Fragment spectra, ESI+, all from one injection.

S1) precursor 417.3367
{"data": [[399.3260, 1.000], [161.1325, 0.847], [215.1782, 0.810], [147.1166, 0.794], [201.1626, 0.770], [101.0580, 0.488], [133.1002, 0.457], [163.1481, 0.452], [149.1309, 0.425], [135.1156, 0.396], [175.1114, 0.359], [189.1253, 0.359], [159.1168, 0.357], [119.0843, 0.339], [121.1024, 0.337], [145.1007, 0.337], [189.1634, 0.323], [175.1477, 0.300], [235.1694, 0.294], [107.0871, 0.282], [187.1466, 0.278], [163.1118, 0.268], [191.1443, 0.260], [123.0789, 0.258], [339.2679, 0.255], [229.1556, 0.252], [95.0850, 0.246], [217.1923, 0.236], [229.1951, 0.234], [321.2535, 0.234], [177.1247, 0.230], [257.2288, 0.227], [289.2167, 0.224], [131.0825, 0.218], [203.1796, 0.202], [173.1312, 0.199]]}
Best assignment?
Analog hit: a known compound | COC(=O)CCC(C)C1CCC2C3C(O)CC4CC(O)CCC4(C)C3CCC12C | [M+H-H2O]+ | delta +28.0313 | +C2H4. That gives C27H45O3+. Treat the relationship as a lead only. tR 10.9 min.
Peak assignments: 95.0850 = C7H11+ | 119.0843 = C9H11+ | 133.1002 = C10H13+ | 135.1156 = C10H15+ | 145.1007 = C11H13+ | 147.1166 = C11H15+ | 159.1168 = C12H15+ | 161.1325 = C12H17+ | 163.1118 = C11H15O+ | 163.1481 = C12H19+ | 173.1312 = C13H17+ | 175.1114 = C12H15O+ | 175.1477 = C13H19+ | 187.1466 = C14H19+ | 189.1634 = C14H21+ | 201.1626 = C15H21+ | 203.1796 = C15H23+ | 215.1782 = C16H23+ | 229.1951 = C17H25+ | 235.1694 = C15H23O2+ | 289.2167 = C19H29O2+ | 339.2679 = C24H35O+ | 399.3260 = C27H43O2+

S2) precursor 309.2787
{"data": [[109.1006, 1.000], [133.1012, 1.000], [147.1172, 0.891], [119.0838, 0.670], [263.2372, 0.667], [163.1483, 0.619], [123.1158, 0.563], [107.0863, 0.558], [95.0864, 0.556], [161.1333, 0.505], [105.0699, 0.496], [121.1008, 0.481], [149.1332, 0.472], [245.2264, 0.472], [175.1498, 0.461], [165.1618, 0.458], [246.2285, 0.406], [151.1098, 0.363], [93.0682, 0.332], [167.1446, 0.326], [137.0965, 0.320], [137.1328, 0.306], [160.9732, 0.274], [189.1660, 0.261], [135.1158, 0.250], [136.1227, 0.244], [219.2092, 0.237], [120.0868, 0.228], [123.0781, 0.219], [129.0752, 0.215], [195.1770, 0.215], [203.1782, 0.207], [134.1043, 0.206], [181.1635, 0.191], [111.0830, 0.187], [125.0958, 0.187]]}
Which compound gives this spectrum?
Ion formula C20H37O2+; adduct and structure open. Likely class: Fatty Acyls. tR 11.8 min.
Peak assignments: 105.0699 = C8H9+ | 107.0863 = C8H11+ | 109.1006 = C8H13+ | 121.1008 = C9H13+ | 123.1158 = C9H15+ | 125.0958 = C8H13O+ | 133.1012 = C10H13+ | 135.1158 = C10H15+ | 137.0965 = C9H13O+ | 137.1328 = C10H17+ | 147.1172 = C11H15+ | 163.1483 = C12H19+ | 219.2092 = C16H27+ | 245.2264 = C18H29+ | 263.2372 = C18H31O+

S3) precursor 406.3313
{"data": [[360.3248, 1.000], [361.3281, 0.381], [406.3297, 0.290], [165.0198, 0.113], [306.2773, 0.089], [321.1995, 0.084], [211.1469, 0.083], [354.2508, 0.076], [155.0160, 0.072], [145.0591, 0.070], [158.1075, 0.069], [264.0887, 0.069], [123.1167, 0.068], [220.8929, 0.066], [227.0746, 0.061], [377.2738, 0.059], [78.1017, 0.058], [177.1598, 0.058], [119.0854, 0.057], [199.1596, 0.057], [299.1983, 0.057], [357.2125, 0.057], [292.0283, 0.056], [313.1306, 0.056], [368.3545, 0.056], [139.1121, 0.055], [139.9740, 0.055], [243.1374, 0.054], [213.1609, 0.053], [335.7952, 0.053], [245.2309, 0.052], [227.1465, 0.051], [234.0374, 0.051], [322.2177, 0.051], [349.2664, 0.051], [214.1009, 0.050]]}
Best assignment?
Ion formula C25H44NO3+; adduct and structure open. tR 12.6 min.
Peak assignments: 119.0854 = C9H11+ | 123.1167 = C9H15+ | 139.1121 = C9H15O+ | 211.1469 = C16H19+ | 306.2773 = C20H36NO+ | 360.3248 = C24H42NO+ | 406.3297 = precursor

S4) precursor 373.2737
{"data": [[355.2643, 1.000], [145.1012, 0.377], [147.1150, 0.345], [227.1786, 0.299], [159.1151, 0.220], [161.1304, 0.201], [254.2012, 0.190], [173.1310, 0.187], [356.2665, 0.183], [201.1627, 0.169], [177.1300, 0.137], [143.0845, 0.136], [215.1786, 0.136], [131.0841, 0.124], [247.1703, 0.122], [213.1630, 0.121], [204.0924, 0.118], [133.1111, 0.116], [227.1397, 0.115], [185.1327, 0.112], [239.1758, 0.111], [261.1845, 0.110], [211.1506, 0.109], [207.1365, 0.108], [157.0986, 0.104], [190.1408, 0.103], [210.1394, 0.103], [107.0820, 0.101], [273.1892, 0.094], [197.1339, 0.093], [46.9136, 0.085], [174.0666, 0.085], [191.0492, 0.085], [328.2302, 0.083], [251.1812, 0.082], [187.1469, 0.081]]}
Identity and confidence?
cholic acid, CC(CCC(=O)O)C1CCC2C3C(O)CC4CC(O)CCC4(C)C3CC(O)C12C or a close isomer (C24H40O5, [M+H-2H2O]+). tR 11.7 min.
Peak assignments: 143.0845 = C11H11+ | 145.1012 = C11H13+ | 173.1310 = C13H17+ | 185.1327 = C14H17+ | 187.1469 = C14H19+ | 201.1627 = C15H21+ | 207.1365 = C13H19O2+ | 210.1394 = C16H18+• | 213.1630 = C16H21+ | 215.1786 = C16H23+ | 227.1786 = C17H23+ | 247.1703 = C16H23O2+ | 254.2012 = C19H26+• | 261.1845 = C17H25O2+ | 355.2643 = C24H35O2+
Possible structures for C24H40O5 [M+H-2H2O]+ (probability): cholic acid, CC(CCC(=O)O)C1CCC2C3C(O)CC4CC(O)CCC4(C)C3CC(O)C12C 0.48 | CC(CCC(=O)O)C1CCC2C3C(O)CC4CC(O)CCC4(C)C3C(O)CC12C 0.05 | 1,3,12-Trihydroxycholan-24-oic acid, CC(CCC(=O)O)C1CCC2C3CCC4CC(O)CC(O)C4(C)C3CC(O)C12C 0.04 | 1beta,3alpha,7alpha-Trihydroxy-5beta-cholan-24-oic Acid, CC(CCC(=O)O)C1CCC2C3C(O)CC4CC(O)CC(O)C4(C)C3CCC12C 0.03 | avicholic acid, CC(CCC(=O)O)C1C(O)CC2C3C(O)CC4CC(O)CCC4(C)C3CCC21C 0.03 | something else 0.37

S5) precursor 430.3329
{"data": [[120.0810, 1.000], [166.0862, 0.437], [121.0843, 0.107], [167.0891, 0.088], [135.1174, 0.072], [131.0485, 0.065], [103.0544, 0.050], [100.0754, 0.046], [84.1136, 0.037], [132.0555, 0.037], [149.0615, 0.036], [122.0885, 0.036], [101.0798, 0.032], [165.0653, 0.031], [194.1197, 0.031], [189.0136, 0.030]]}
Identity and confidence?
Ion C27H44NO3+, likely [M+H]+ of C27H43NO3; structure open. tR 12.4 min.
Peak assignments: 100.0754 = C5H10NO+ | 103.0544 = C8H7+ | 120.0810 = C8H10N+ | 131.0485 = C9H7O+ | 135.1174 = C10H15+ | 166.0862 = C9H12NO2+

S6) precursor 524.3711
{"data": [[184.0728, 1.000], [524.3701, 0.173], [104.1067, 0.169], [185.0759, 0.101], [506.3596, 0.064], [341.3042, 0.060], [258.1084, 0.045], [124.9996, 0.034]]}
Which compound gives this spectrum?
Lipid: LPC 18:0 (C26H54NO7P, [M+H]+). The spectrum gives chain length, not branching or attachment site. tR 10.1 min.
Peak assignments: 104.1067 = C5H14NO+ | 184.0728 = C5H15NO4P+ | 258.1084 = C8H21NO6P+ | 341.3042 = C21H41O3+ | 506.3596 = C26H53NO6P+ | 524.3701 = precursor

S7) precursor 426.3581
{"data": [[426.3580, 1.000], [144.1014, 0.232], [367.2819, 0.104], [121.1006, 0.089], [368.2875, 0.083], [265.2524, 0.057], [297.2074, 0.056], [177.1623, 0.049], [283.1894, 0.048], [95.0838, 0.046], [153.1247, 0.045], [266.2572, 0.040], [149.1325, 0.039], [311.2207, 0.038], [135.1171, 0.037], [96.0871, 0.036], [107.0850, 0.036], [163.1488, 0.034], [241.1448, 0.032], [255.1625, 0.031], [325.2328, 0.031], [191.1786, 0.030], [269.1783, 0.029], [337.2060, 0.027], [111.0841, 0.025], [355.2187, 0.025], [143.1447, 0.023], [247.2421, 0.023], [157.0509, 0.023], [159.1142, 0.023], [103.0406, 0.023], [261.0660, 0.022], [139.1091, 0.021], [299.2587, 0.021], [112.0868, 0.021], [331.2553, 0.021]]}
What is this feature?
Ion formula C25H48NO4+; adduct and structure open. Likely class: Fatty Acyls. tR 9.8 min.
Peak assignments: 107.0850 = C8H11+ | 121.1006 = C9H13+ | 135.1171 = C10H15+ | 144.1014 = C7H14NO2+ | 149.1325 = C11H17+ | 163.1488 = C12H19+ | 177.1623 = C13H21+ | 191.1786 = C14H23+ | 247.2421 = C18H31+ | 265.2524 = C18H33O+ | 283.1894 = C16H27O4+ | 299.2587 = C18H35O3+ | 311.2207 = C18H31O4+ | 367.2819 = C22H39O4+ | 426.3580 = precursor

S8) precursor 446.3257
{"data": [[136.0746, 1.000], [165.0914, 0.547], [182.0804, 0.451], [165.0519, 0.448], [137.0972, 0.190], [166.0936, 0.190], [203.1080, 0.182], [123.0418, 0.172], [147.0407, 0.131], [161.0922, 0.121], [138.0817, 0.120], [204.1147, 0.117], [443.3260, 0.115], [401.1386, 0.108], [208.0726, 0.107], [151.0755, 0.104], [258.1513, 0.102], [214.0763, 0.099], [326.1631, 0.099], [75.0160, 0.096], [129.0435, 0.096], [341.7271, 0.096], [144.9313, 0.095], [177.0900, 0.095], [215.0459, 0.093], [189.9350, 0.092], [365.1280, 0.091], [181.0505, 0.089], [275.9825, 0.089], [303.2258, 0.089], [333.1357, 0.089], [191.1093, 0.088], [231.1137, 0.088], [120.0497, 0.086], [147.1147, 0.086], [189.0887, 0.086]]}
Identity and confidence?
Ion formula C27H44NO4+; adduct and structure open. Likely class: Carboxylic acids and derivatives. tR 11.2 min.
Peak assignments: 136.0746 = C8H10NO+ | 151.0755 = C9H11O2+ | 165.0914 = C10H13O2+ | 177.0900 = C11H13O2+ | 182.0804 = C9H12NO3+ | 204.1147 = C13H16O2+• | 208.0726 = C11H12O4+•

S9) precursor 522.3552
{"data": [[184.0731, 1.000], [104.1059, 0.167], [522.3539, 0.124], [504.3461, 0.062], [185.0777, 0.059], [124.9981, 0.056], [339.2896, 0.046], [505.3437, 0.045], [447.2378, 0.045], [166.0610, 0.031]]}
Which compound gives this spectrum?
lysophosphatidylcholine; LPC 18:1; C26H52NO7P; [M+H]+. Double-bond position and branching are not determined. tR 9.4 min.
Peak assignments: 104.1059 = C5H14NO+ | 184.0731 = C5H15NO4P+ | 339.2896 = C21H39O3+ | 504.3461 = C26H51NO6P+ | 522.3539 = precursor

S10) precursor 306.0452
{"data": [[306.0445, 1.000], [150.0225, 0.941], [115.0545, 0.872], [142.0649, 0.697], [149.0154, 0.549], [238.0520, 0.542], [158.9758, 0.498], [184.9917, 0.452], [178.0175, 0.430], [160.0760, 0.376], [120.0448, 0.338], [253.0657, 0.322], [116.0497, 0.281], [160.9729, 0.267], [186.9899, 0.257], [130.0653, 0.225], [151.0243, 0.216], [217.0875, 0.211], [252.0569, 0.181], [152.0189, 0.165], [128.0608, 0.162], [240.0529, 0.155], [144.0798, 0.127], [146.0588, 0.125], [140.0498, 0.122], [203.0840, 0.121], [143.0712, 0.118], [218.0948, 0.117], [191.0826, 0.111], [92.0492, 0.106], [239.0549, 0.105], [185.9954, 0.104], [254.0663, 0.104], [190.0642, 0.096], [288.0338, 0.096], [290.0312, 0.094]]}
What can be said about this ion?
Ion C16H14Cl2NO+, likely [M+H]+ of C16H13Cl2NO; structure open. tR 9.4 min.
Peak assignments: 92.0492 = C6H6N+ | 115.0545 = C9H7+ | 116.0497 = C8H6N+ | 120.0448 = C7H6NO+ | 128.0608 = C10H8+• | 130.0653 = C9H8N+ | 140.0498 = C10H6N+ | 142.0649 = C10H8N+ | 144.0798 = C10H10N+ | 146.0588 = C9H8NO+ | 149.0154 = C9H6Cl+ | 150.0225 = C9H7Cl+• | 158.9758 = C7H5Cl2+ | 160.0760 = C10H10NO+ | 184.9917 = C9H7Cl2+ | 190.0642 = C14H8N+ | 203.0840 = C16H11+ | 218.0948 = C16H12N+ | 252.0569 = C16H11ClN+ | 253.0657 = C16H12ClN+• | 288.0338 = C16H12Cl2N+ | 306.0445 = precursor
Possible structures for C16H13Cl2NO [M+H]+ (probability): ON=C1CCC(c2ccc(Cl)c(Cl)c2)c2ccccc21 0.30 | O=C1CCC(c2ccc(Cl)c(Cl)c2)c2ccccc2N1 0.04 | something else 0.66

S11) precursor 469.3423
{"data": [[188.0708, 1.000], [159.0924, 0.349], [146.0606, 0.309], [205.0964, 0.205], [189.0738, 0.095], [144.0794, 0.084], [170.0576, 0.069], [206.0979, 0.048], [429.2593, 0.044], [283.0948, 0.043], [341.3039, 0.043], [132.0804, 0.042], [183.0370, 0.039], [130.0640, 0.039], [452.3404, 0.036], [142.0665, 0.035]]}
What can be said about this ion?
Ion C29H45N2O3+, likely [M+H]+ of C29H44N2O3; structure open. Likely class: Carboxylic acids and derivatives. tR 12.1 min.
Peak assignments: 132.0804 = C9H10N+ | 144.0794 = C10H10N+ | 146.0606 = C9H8NO+ | 188.0708 = C11H10NO2+ | 205.0964 = C11H13N2O2+ | 341.3039 = C21H41O3+

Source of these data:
Listed for the study as a whole: Homo sapiens, Rattus norvegicus
Mass spectrometer: maXis
Preparation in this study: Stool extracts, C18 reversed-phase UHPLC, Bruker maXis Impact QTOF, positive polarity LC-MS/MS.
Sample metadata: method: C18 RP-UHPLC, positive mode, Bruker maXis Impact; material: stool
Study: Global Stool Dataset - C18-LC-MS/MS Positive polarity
